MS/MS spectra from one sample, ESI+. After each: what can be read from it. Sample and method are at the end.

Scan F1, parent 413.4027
> 70 %: m/z 395.391 [C26H51O2+]
10–30 %: m/z 341.348
≤ 10 %: m/z 97.072, 109.146, 203.085, 219.156, 245.183, 255.219, 259.225, 273.228, 283.271, 297.301, 301.232
Assignment: Composition C26H53O3+; not identified further. Estimated probability 0.95. tR 63.2 min.

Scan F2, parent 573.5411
> 70 %: m/z 282.282 [C18H36NO+], 292.267 [C19H34NO+], 573.541 [C37H69N2O2+ (precursor)]
30–70 %: m/z 263.240 [C18H31O+], 294.282 [C19H36NO+], 556.515 [C37H66NO2+]
10–30 %: m/z 95.087 [C7H11+], 109.102 [C8H13+], 121.102 [C9H13+], 123.118 [C9H15+], 135.118 [C10H15+], 245.229 [C18H29+], 247.245 [C18H31+], 265.255 [C18H33O+], 275.240 [C19H31O+], 280.267 [C18H34NO+], 309.293 [C19H37N2O+], 311.309 [C19H39N2O+]
Assignment: Composition C37H69N2O2+; not identified further. Likely class: Fatty Acyls. Estimated probability 0.93. tR 65.6 min.

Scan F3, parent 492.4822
> 70 %: m/z 228.234 [C14H30NO+]
30–70 %: m/z 282.282 [C18H36NO+]
10–30 %: m/z 265.255 [C18H33O+]
≤ 10 %: m/z 95.087, 97.102, 109.102, 111.118, 114.093, 121.102, 128.108, 135.118, 142.124, 149.134, 163.150, 247.244 [C18H31+], 264.271
Assignment: Likely formula C32H61NO2 ([M+H]+, ion C32H62NO2+). Likely class: Fatty Acyls. Estimated probability 0.80. tR 66.8 min.
Structure candidates for C32H61NO2 [M+H]+, most likely first: CCCCCCCCC=CCCCCCCCC(=O)NC(=O)CCCCCCCCCCCCC (in silico) (0.20) | something else (0.80)

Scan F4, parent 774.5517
> 70 %: m/z 184.075 [C5H15NO4P+], 385.277 [C25H37O3+]
10–30 %: m/z 292.303 [C20H38N+], 390.281 [C20H41NO4P+]
≤ 10 %: m/z 91.055 [C7H7+], 93.071 [C7H9+], 95.087 [C7H11+], 105.071 [C8H9+], 107.087 [C8H11+], 117.071 [C9H9+], 119.087 [C9H11+], 121.102 [C9H13+], 131.087 [C10H11+], 133.102 [C10H13+], 145.103 [C11H13+], 147.118, 185.079, 386.281
Assignment: Composition C45H77NO7P+; not identified further. Likely class: Glycerophospholipids. Estimated probability 0.99. tR 63.6 min.

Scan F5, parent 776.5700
> 70 %: m/z 184.075 [C5H15NO4P+], 385.277 [C25H37O3+]
10–30 %: m/z 185.078, 387.292 [C25H39O3+], 392.296 [C20H43NO4P+]
≤ 10 %: m/z 91.055, 93.071, 95.087, 107.087, 119.087, 131.087, 133.103, 186.079, 294.318 [C20H40N+]
Assignment: Composition C45H79NO7P+; not identified further. Estimated probability 0.99. tR 65.9 min.

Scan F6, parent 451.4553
> 70 %: m/z 451.455 [C30H59O2+ (precursor)]
30–70 %: m/z 397.408 [C26H53O2+]
10–30 %: m/z 95.087 [C7H11+], 97.102 [C7H13+]
≤ 10 %: m/z 103.076 [C5H11O2+], 109.102 [C8H13+], 111.118 [C8H15+], 123.118 [C9H15+], 125.097 [C8H13O+], 125.134 [C9H17+], 135.118 [C10H15+], 137.134 [C10H17+], 139.113 [C9H15O+], 149.134 [C11H17+], 153.129 [C10H17O+], 163.150 [C12H19+], 167.145 [C11H19O+], 379.397 [C26H51O+]
Assignment: Level 4: C30H59O2+. tR 67.8 min.

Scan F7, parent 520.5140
> 70 %: m/z 264.284, 502.505 [C34H64NO+]
10–30 %: m/z 490.537
≤ 10 %: m/z 256.295, 282.294, 503.221
Assignment: Best ion formula, uncertain: C34H66NO2+. Estimated probability 0.74. tR 64.3 min.

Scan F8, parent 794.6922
> 70 %: m/z 264.271 [C18H34N+]
10–30 %: m/z 184.075 [C9H12O4+•], 252.271 [C17H34N+], 282.282 [C18H36NO+]
≤ 10 %: m/z 368.392, 616.644
Assignment: Likely formula C48H93NO8 ([M+H-H2O]+, ion C48H92NO7+). Likely class: Sphingolipids. Estimated probability 0.96. tR 69.4 min.

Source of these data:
Species: Mus musculus
Acquired on: LTQ Orbitrap Velos
Preparation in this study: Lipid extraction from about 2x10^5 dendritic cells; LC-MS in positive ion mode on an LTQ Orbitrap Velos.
Sample: treatment: mock inoculum; material: dendritic cells; time: 12 h; method: lipidomics, positive mode, LTQ Orbitrap Velos
Data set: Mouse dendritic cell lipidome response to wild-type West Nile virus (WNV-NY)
